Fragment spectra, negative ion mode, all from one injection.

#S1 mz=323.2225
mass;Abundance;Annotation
323.2224;1.00;C19H31O4- precursor
197.1182;0.18;C11H17O3-
291.1963;0.16;C18H27O3-
305.2114;0.09;
308.1992;0.09;C18H28O4-•
125.0973;0.08;C8H13O-
179.1079;0.05;C11H15O2-
69.0346;0.05;C4H5O-
163.1125;0.05;C11H15O-
239.1282;0.05;
59.0137;0.04;C2H3O2-
221.1183;0.04;C13H17O3-
165.0919;0.03;C10H13O2-
181.1234;0.03;C11H17O2-
209.1182;0.02;C12H17O3-
95.0501;0.02;C6H7O-
127.0759;0.02;C7H11O2-
241.1080;0.02;
Result: Likely formula C19H32O4 ([M-H]-, ion C19H31O4-). Energy setting: 27.5.

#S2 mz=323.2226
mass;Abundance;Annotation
323.2227;1.00;C19H31O4- precursor
291.1967;0.52;C18H27O3-
197.1181;0.41;C11H17O3-
181.1232;0.21;C11H17O2-
207.1387;0.13;C13H19O2-
59.0137;0.11;C2H3O2-
305.2129;0.09;C19H29O3-
213.1496;0.09;C12H21O3-
153.1287;0.08;C10H17O-
273.1854;0.07;
111.0816;0.06;C7H11O-
109.0664;0.05;C7H9O-
125.0968;0.05;C8H13O-
305.1781;0.05;
209.1192;0.05;C12H17O3-
57.0344;0.05;C3H5O-
151.1123;0.05;C10H15O-
71.0139;0.04;C3H3O2-
Result: Likely formula C19H32O4 ([M-H]-, ion C19H31O4-). Energy setting: 27.5.

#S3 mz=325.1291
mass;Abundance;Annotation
69.0346;1.00;C4H5O-
219.1389;0.72;C14H19O2-
263.1287;0.43;C15H19O4-
175.1127;0.38;C12H15O-
191.1442;0.35;C13H19O-
59.0138;0.23;C2H3O2-
123.0815;0.16;C8H11O-
281.1389;0.10;
279.1237;0.08;C15H19O5-
149.0972;0.08;C10H13O-
220.1419;0.06;
219.1030;0.05;C13H15O3-
193.1227;0.05;
95.0501;0.05;C6H7O-
191.0562;0.04;C7H11O6-
167.1075;0.04;C10H15O2-
203.1085;0.04;
96.9602;0.03;
Result: Ion formula C16H21O7-; adduct and structure open. Energy setting: 27.5.

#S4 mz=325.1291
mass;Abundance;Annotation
69.0346;1.00;C4H5O-
219.1387;0.86;C14H19O2-
263.1286;0.47;C15H19O4-
175.1126;0.36;C12H15O-
59.0138;0.26;C2H3O2-
191.1442;0.26;C13H19O-
123.0818;0.15;C8H11O-
149.0969;0.11;C10H13O-
148.0530;0.10;
281.1396;0.09;C15H21O5-
219.1031;0.07;C13H15O3-
220.1421;0.07;
163.0770;0.06;C10H11O2-
113.0244;0.05;C5H5O3-
95.0504;0.05;C6H7O-
71.0138;0.04;C3H3O2-
167.1083;0.04;C10H15O2-
193.1234;0.04;C12H17O2-
Result: Ion formula C16H21O7-; adduct and structure open. Energy setting: 27.5.

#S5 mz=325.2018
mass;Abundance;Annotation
267.1599;1.00;C15H23O4-
249.1494;0.61;C15H21O3-
325.2017;0.34;C18H29O5- precursor
307.1915;0.15;C18H27O4-
268.1632;0.09;
197.1182;0.07;C11H17O3-
205.1596;0.07;C14H21O-
250.1536;0.05;
109.0659;0.05;C7H9O-
289.1798;0.05;
110.0373;0.04;
221.1547;0.04;C14H21O2-
96.9600;0.03;
239.1654;0.03;
95.0502;0.03;
211.1703;0.03;
231.1386;0.03;
308.1948;0.03;
Result: Likely formula C18H30O5 ([M-H]-, ion C18H29O5-). Energy setting: 27.5.
Candidates for C18H30O5 [M-H]-, with the chance of each: 0.06 16-D1c-PhytoP, CCC(O)C=CC1C(=O)CC(O)C1CCCCCCCC(=O)O; 0.04 CCC(O)C1CC(C=CC=CCCCCCCCC(=O)O)OO1; 0.90 none of these

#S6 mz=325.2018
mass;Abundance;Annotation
263.2013;1.00;C17H27O2-
183.1389;0.94;C11H19O2-
227.1287;0.88;C12H19O4-
281.2121;0.52;C17H29O3-
165.1284;0.33;C11H17O-
211.1336;0.24;C12H19O3-
325.2019;0.21;C18H29O5- precursor
264.2048;0.09;
228.1312;0.07;
184.1421;0.05;
209.1184;0.04;C12H17O3-
282.2138;0.04;
59.0136;0.03;
219.2119;0.02;
Result: Likely formula C18H30O5 ([M-H]-, ion C18H29O5-). Class: Fatty Acyls. Energy setting: 27.5.

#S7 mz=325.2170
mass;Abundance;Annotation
163.1127;1.00;C11H15O-
325.2169;0.91;C22H29O2- precursor
149.0971;0.88;C10H13O-
183.0119;0.29;
164.1155;0.06;
150.1004;0.04;
184.0179;0.03;
Result: Likely formula C22H30O2 ([M-H]-, ion C22H29O2-). Energy setting: 27.5.
Candidates for C22H30O2 [M-H]-, with the chance of each: 0.19 Cc1cc(Cc2cc(C)cc(C(C)(C)C)c2O)c(O)c(C(C)C)c1; 0.05 Cc1cc(Cc2cccc(C(C)(C)C)c2O)c(O)c(C(C)(C)C)c1; 0.04 Cc1cc(Cc2cc(C(C)(C)C)ccc2O)c(O)c(C(C)(C)C)c1; 0.03 Cc1cc(O)c(C(C)C)cc1Cc1cc(C(C)(C)C)c(O)cc1C; 0.03 Cc1cc(C(C)(C)C)cc(Cc2cc(C(C)(C)C)ccc2O)c1O (in silico); 0.66 none of these

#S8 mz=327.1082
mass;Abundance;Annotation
147.0451;1.00;C9H7O2-
327.1083;0.56;C15H19O8- precursor
59.0138;0.42;C2H3O2-
71.0138;0.18;C3H3O2-
89.0244;0.18;C3H5O3-
165.0558;0.15;C9H9O3-
101.0244;0.14;C4H5O3-
119.0349;0.07;C4H7O4-
113.0243;0.07;C5H5O3-
148.0487;0.05;
85.0296;0.05;C4H5O2-
119.0499;0.05;C8H7O-
169.0149;0.04;C7H5O5-
103.0553;0.04;
72.9930;0.03;
Result: Likely formula C15H20O8 ([M-H]-, ion C15H19O8-). Energy setting: 27.5.
Candidates for C15H20O8 [M-H]-, with the chance of each: 0.22 O=C(O)C(Cc1ccccc1)OC1OC(CO)C(O)C(O)C1O (in silico); 0.78 none of these

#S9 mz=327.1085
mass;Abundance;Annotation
147.0451;1.00;C9H7O2-
59.0138;0.94;C2H3O2-
89.0244;0.72;C3H5O3-
71.0138;0.56;C3H3O2-
101.0243;0.31;C4H5O3-
119.0351;0.29;C4H7O4-
113.0244;0.24;C5H5O3-
85.0294;0.09;C4H5O2-
165.0553;0.08;C9H9O3-
99.9257;0.06;
109.0296;0.06;C6H5O2-
115.9206;0.06;
78.9590;0.06;
116.9285;0.05;
87.0086;0.05;C3H3O3-
179.0554;0.05;
58.0060;0.04;
72.9931;0.04;
Result: Likely formula C15H20O8 ([M-H]-, ion C15H19O8-). Energy setting: 27.5.
Candidates for C15H20O8 [M-H]-, with the chance of each: 0.22 O=C(O)C(Cc1ccccc1)OC1OC(CO)C(O)C(O)C1O (in silico); 0.78 none of these

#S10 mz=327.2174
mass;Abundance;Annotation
327.2174;1.00;C18H31O5- precursor
211.1337;0.22;C12H19O3-
171.1025;0.16;C9H15O3-
229.1442;0.15;C12H21O4-
85.0294;0.08;C4H5O2-
97.0657;0.06;C6H9O-
183.1389;0.05;C11H19O2-
291.1974;0.03;C18H27O3-
221.1182;0.03;
125.0974;0.02;C8H13O-
239.1280;0.02;
137.0971;0.02;C9H13O-
209.1188;0.02;C12H17O3-
69.0346;0.02;
57.0344;0.02;
193.1223;0.02;
127.1132;0.01;C8H15O-
309.2065;0.01;
Result: C18H32O5, seen as [M-H]-: FA 18:2;O3. (fatty acid). Energy setting: 27.5.

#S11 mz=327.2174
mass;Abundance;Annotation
327.2179;1.00;C18H31O5- precursor
209.1182;0.36;C12H17O3-
125.0972;0.27;C8H13O-
171.1022;0.24;C9H15O3-
167.1079;0.22;C10H15O2-
59.0138;0.21;C2H3O2-
165.1286;0.20;C11H17O-
291.1966;0.16;C18H27O3-
229.1435;0.15;
83.0133;0.14;C4H3O2-
309.2065;0.14;
197.1188;0.14;C11H17O3-
181.1234;0.13;C11H17O2-
57.0345;0.13;C3H5O-
163.1120;0.12;
85.0296;0.11;C4H5O2-
153.1287;0.11;C10H17O-
139.1126;0.10;C9H15O-
Result: Likely formula C18H32O5 ([M-H]-, ion C18H31O5-). Energy setting: 27.5.

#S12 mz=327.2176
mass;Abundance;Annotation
115.0765;1.00;C6H11O2-
227.1288;0.71;C12H19O4-
229.1441;0.61;C12H21O4-
197.1181;0.57;C11H17O3-
327.2180;0.46;C18H31O5- precursor
215.1286;0.38;C11H19O4-
153.1284;0.37;C10H17O-
309.2068;0.27;C18H29O4-
199.1338;0.24;C11H19O3-
299.2231;0.10;C17H31O4-
129.0921;0.10;C7H13O2-
291.1956;0.09;
183.1384;0.08;C11H19O2-
211.1332;0.08;
171.1026;0.07;C9H15O3-
209.1184;0.05;C12H17O3-
198.1219;0.04;
230.1472;0.04;
Result: Likely formula C18H32O5 ([M-H]-, ion C18H31O5-). Class: Fatty Acyls. Energy setting: 27.5.

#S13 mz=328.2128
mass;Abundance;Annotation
128.0354;1.00;C5H6NO3-
328.2126;0.96;C17H30NO5- precursor
102.0561;0.93;C4H8NO2-
199.1702;0.70;C12H23O2-
284.2230;0.19;C16H30NO3-
240.2334;0.16;C15H30NO-
310.2023;0.16;C17H28NO4-
146.0459;0.13;C5H8NO4-
198.1862;0.08;C12H24NO-
200.1736;0.06;
59.0138;0.06;C2H3O2-
84.0454;0.05;C4H6NO-
129.0387;0.03;
266.2121;0.03;
238.2166;0.03;
285.2265;0.03;
74.0246;0.02;
Result: Ion formula C17H30NO5-; adduct and structure open. Class: Carboxylic acids and derivatives. Energy setting: 27.5.

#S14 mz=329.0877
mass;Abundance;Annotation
122.0374;1.00;C7H6O2-•
123.0459;0.10;C7H7O2-
71.0138;0.08;C3H3O2-
161.0454;0.08;C6H9O5-
101.0245;0.06;C4H5O3-
165.0555;0.05;C9H9O3-
113.0245;0.05;C5H5O3-
329.0872;0.04;C14H17O9- precursor
109.0293;0.03;
121.0293;0.03;
85.0293;0.03;
59.0139;0.02;
177.0553;0.02;
73.0296;0.02;
135.0446;0.02;
Result: Likely formula C14H18O9 ([M-H]-, ion C14H17O9-). Class: Organooxygen compounds. Energy setting: 27.5.

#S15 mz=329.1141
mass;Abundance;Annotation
329.1139;1.00;C17H17N2O5- precursor
162.0560;0.93;C9H8NO2-
285.1242;0.89;C16H17N2O3-
193.0378;0.54;C9H7NO4-•
134.0612;0.43;C8H8NO-
161.0482;0.43;C9H7NO2-•
132.0455;0.30;C8H6NO-
160.0402;0.24;C9H6NO2-
311.1037;0.15;C17H15N2O4-
106.0663;0.13;C7H8N-
257.0932;0.11;C14H13N2O3-
241.0619;0.09;C13H9N2O3-
82.0297;0.08;C4H4NO-
269.0932;0.08;C15H13N2O3-
286.1276;0.08;
212.0715;0.08;C13H10NO2-
214.0871;0.06;C13H12NO2-
242.1191;0.06;C15H16NO2-
Result: Likely formula C17H18N2O5 ([M-H]-, ion C17H17N2O5-). Energy setting: 27.5.

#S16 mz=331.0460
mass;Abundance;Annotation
109.0295;1.00;C6H5O2-
121.0295;0.28;C7H5O2-
287.0560;0.25;C15H11O6-
165.0192;0.22;C8H5O4-
331.0443;0.09;C16H11O8- precursor
163.0399;0.08;C9H7O3-
189.0195;0.08;
177.0193;0.06;C9H5O4-
59.0137;0.04;C2H3O2-
93.0347;0.04;
110.0328;0.04;
145.0296;0.03;
71.0137;0.03;
101.0242;0.03;
89.0245;0.02;
288.0595;0.02;
243.0660;0.02;
Result: Ion formula C16H11O8-; adduct and structure open. Energy setting: 27.5.

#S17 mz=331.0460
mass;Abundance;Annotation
109.0295;1.00;C6H5O2-
121.0296;0.27;C7H5O2-
287.0561;0.25;C15H11O6-
165.0192;0.23;C8H5O4-
163.0401;0.09;C9H7O3-
189.0191;0.08;
331.0443;0.08;C16H11O8- precursor
177.0194;0.06;C9H5O4-
93.0346;0.04;C6H5O-
59.0138;0.03;
71.0137;0.03;
145.0295;0.03;
288.0595;0.02;
110.0331;0.02;
169.0143;0.02;
133.0295;0.02;
Result: Ion formula C16H11O8-; adduct and structure open. Energy setting: 27.5.

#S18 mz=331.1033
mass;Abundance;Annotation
153.0193;1.00;C7H5O4-
168.0427;0.52;C8H8O4-•
125.0244;0.46;C6H5O3-
169.0142;0.44;C7H5O5-
151.0035;0.11;
83.0138;0.10;C4H3O2-
167.0347;0.10;C8H7O4-
169.0502;0.09;C8H9O4-
137.9958;0.09;
110.0010;0.08;
154.0248;0.04;
331.1042;0.04;C14H19O9- precursor
152.0115;0.03;
139.0037;0.03;
57.0344;0.03;
85.0295;0.02;
113.0243;0.02;
81.0345;0.02;
Result: Ion formula C14H19O9-; adduct and structure open. Class: Organooxygen compounds. Energy setting: 27.5.

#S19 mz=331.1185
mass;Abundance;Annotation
135.0452;1.00;C8H7O2-
179.0349;0.82;C9H7O4-
331.1184;0.40;C18H19O6- precursor
161.0243;0.38;C9H5O3-
69.0345;0.23;C4H5O-
133.0297;0.13;C8H5O2-
134.0376;0.06;
261.0762;0.06;
136.0485;0.04;
165.0195;0.04;
180.0387;0.03;
313.1088;0.03;
107.0503;0.02;
95.0501;0.02;
137.0246;0.02;
162.0278;0.02;
Result: Likely formula C18H20O6 ([M-H]-, ion C18H19O6-). Class: Cinnamic acids and derivatives. Energy setting: 27.5.

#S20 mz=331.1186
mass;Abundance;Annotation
135.0452;1.00;C8H7O2-
179.0349;0.84;C9H7O4-
161.0243;0.38;C9H5O3-
331.1186;0.34;C18H19O6- precursor
69.0345;0.24;C4H5O-
133.0295;0.13;C8H5O2-
134.0373;0.07;
261.0768;0.06;C14H13O5-
180.0385;0.05;
136.0482;0.04;
313.1085;0.03;
107.0502;0.02;
162.0280;0.02;
Result: Likely formula C18H20O6 ([M-H]-, ion C18H19O6-). Class: Cinnamic acids and derivatives. Energy setting: 27.5.

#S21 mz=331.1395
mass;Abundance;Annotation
331.1395;1.00;C15H23O8- precursor
199.0974;0.92;C10H15O4-
59.0138;0.40;C2H3O2-
181.0869;0.39;C10H13O3-
71.0138;0.26;C3H3O2-
107.0868;0.23;C8H11-
89.0244;0.16;C3H5O3-
169.0138;0.11;C7H5O5-
109.0293;0.09;C6H5O2-
125.0243;0.08;C6H5O3-
72.9930;0.08;C2HO3-
69.0343;0.06;C4H5O-
187.0397;0.05;
200.1009;0.05;
243.0682;0.04;
101.0242;0.04;C4H5O3-
57.0345;0.04;C3H5O-
153.0197;0.04;C7H5O4-
Result: Likely formula C15H24O8 ([M-H]-, ion C15H23O8-). Energy setting: 27.5.

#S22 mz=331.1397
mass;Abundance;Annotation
71.0138;1.00;C3H3O2-
59.0138;0.97;C2H3O2-
331.1400;0.79;C15H23O8- precursor
101.0245;0.67;C4H5O3-
89.0245;0.50;C3H5O3-
113.0246;0.39;C5H5O3-
85.0295;0.36;C4H5O2-
109.0295;0.32;C6H5O2-
119.0351;0.27;C4H7O4-
73.0294;0.26;C3H5O2-
287.1032;0.13;
83.0141;0.12;C4H3O2-
121.0295;0.10;C7H5O2-
135.0457;0.10;C8H7O2-
161.0457;0.09;C6H9O5-
55.0187;0.09;C3H3O-
99.0085;0.09;C4H3O3-
95.0137;0.09;C5H3O2-
Result: Likely formula C15H24O8 ([M-H]-, ion C15H23O8-). Energy setting: 27.5.

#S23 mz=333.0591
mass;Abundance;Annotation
78.9590;1.00;O3P-
333.0589;0.91;C9H18O11P- precursor
152.9958;0.81;C3H6O5P-
241.0117;0.40;C6H10O8P-
96.9695;0.19;H2O4P-
171.0063;0.08;C3H8O6P-
259.0225;0.02;
Result: Likely formula C9H19O11P ([M-H]-, ion C9H18O11P-). Class: Glycerophospholipids. Energy setting: 27.5.
Candidates for C9H19O11P [M-H]-, with the chance of each: 0.49 Glycerylphosphoinositol, O=P(O)(OCC(O)CO)OC1C(O)C(O)C(O)C(O)C1O; 0.07 O=P(O)(OCC(O)CO)OC1OC(CO)C(O)C(O)C1O; 0.03 O=P(O)(OC(CO)CO)OC1C(O)C(O)C(O)C(O)C1O (in silico); 0.41 none of these

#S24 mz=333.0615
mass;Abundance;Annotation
165.0192;1.00;C8H5O4-
197.0454;0.40;C9H9O5-
137.0244;0.39;C7H5O3-
121.0295;0.11;C7H5O2-
97.0294;0.11;C5H5O2-
301.0350;0.06;C15H9O7-
166.0225;0.05;
93.0346;0.03;
109.0295;0.03;
333.0628;0.02;C16H13O8- precursor
83.0137;0.02;
Result: Likely formula C16H14O8 ([M-H]-, ion C16H13O8-). Energy setting: 27.5.
Candidates for C16H14O8 [M-H]-, with the chance of each: 0.41 jaboticabin, COC(=O)Cc1c(O)cc(O)cc1OC(=O)c1ccc(O)c(O)c1; 0.59 none of these

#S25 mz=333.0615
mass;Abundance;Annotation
165.0192;1.00;C8H5O4-
197.0454;0.38;C9H9O5-
137.0244;0.36;C7H5O3-
97.0295;0.11;C5H5O2-
121.0296;0.10;C7H5O2-
301.0349;0.06;C15H9O7-
166.0226;0.04;
93.0347;0.04;
109.0294;0.02;
333.0607;0.02;C16H13O8- precursor
Result: Likely formula C16H14O8 ([M-H]-, ion C16H13O8-). Energy setting: 27.5.
Candidates for C16H14O8 [M-H]-, with the chance of each: 0.41 jaboticabin, COC(=O)Cc1c(O)cc(O)cc1OC(=O)c1ccc(O)c(O)c1; 0.59 none of these

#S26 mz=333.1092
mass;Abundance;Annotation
289.1193;1.00;C15H17N2O4-
138.0560;0.24;C7H8NO2-
122.0612;0.16;C7H8NO-
106.0662;0.12;C7H8N-
132.0454;0.09;C8H6NO-
290.1216;0.09;
333.1085;0.07;C16H17N2O6- precursor
120.0454;0.07;C7H6NO-
94.0663;0.05;C6H8N-
150.0560;0.03;
104.0505;0.03;
105.0344;0.03;
123.0327;0.02;
241.0983;0.02;
92.0505;0.02;
Result: Likely formula C16H18N2O6 ([M-H]-, ion C16H17N2O6-). Energy setting: 27.5.

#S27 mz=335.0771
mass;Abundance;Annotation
135.0452;1.00;C8H7O2-
179.0349;0.87;C9H7O4-
335.0770;0.24;C16H15O8- precursor
161.0243;0.23;C9H5O3-
93.0346;0.12;C6H5O-
133.0296;0.08;C8H5O2-
137.0244;0.06;C7H5O3-
134.0376;0.05;
136.0484;0.05;
180.0381;0.05;
111.0451;0.04;C6H7O2-
204.0662;0.03;
142.0660;0.03;
155.0347;0.02;
Result: Likely formula C16H16O8 ([M-H]-, ion C16H15O8-). Class: Cinnamic acids and derivatives. Energy setting: 27.5.
Candidates for C16H16O8 [M-H]-, with the chance of each: 0.30 Dattelic acid, O=C(C=Cc1ccc(O)c(O)c1)OC1CC(C(=O)O)=CC(O)C1O; 0.10 O=C(C=Cc1ccc(O)c(O)c1)OC12CC(O)C(O)C(C1)OC2=O; 0.05 3-Caffeoylquinic acid lactone, O=C(C=Cc1ccc(O)c(O)c1)OC1CC2(O)CC(OC2=O)C1O; 0.05 4-o-caffeoylshikimic acid, O=C(C=Cc1ccc(O)c(O)c1)OC1C(O)C=C(C(=O)O)CC1O; 0.04 O=C(C=Cc1ccc(O)c(O)c1)OC1CC2(O)CC(O)C1OC2=O; 0.46 none of these

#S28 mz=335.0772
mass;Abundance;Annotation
135.0452;1.00;C8H7O2-
179.0349;0.82;C9H7O4-
161.0242;0.23;C9H5O3-
335.0768;0.22;C16H15O8- precursor
93.0346;0.12;C6H5O-
133.0295;0.08;C8H5O2-
134.0374;0.05;
137.0244;0.04;C7H5O3-
180.0382;0.04;
111.0452;0.03;
136.0487;0.03;
107.0505;0.02;
173.0452;0.02;
Result: Likely formula C16H16O8 ([M-H]-, ion C16H15O8-). Class: Cinnamic acids and derivatives. Energy setting: 27.5.
Candidates for C16H16O8 [M-H]-, with the chance of each: 0.30 Dattelic acid, O=C(C=Cc1ccc(O)c(O)c1)OC1CC(C(=O)O)=CC(O)C1O; 0.10 O=C(C=Cc1ccc(O)c(O)c1)OC12CC(O)C(O)C(C1)OC2=O; 0.05 3-Caffeoylquinic acid lactone, O=C(C=Cc1ccc(O)c(O)c1)OC1CC2(O)CC(OC2=O)C1O; 0.05 4-o-caffeoylshikimic acid, O=C(C=Cc1ccc(O)c(O)c1)OC1C(O)C=C(C(=O)O)CC1O; 0.04 O=C(C=Cc1ccc(O)c(O)c1)OC1CC2(O)CC(O)C1OC2=O; 0.46 none of these

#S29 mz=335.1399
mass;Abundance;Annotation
291.1501;1.00;C19H19N2O-
169.0770;0.55;C11H9N2-
148.0768;0.54;C9H10NO-
263.1552;0.20;C18H19N2-
292.1538;0.13;
221.1082;0.12;C15H13N2-
335.1396;0.08;C20H19N2O3- precursor
142.0660;0.06;C10H8N-
69.0344;0.05;C4H5O-
122.0612;0.04;C7H8NO-
161.0244;0.04;C9H5O3-
183.0926;0.04;
219.0927;0.03;
94.0299;0.03;
95.0503;0.03;
167.0613;0.03;
170.0804;0.03;
149.0804;0.03;
Result: Likely formula C20H20N2O3 ([M-H]-, ion C20H19N2O3-). Energy setting: 27.5.
Candidates for C20H20N2O3 [M-H]-, with the chance of each: 0.14 CC1OC=C(C(=O)O)C2CC3=c4[nH]c5ccccc5c4=CCN3CC12; 0.07 CC=C(C=O)C1CC2c3[nH]c4ccccc4c3CCN2C=C1C(=O)O (in silico); 0.79 none of these

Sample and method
Species named by the depositors: Nyssa sinensis
MS platform: Q Exactive
Project: Reference metabolome of Nyssa sinensis, several tissues, redundant spectra removed
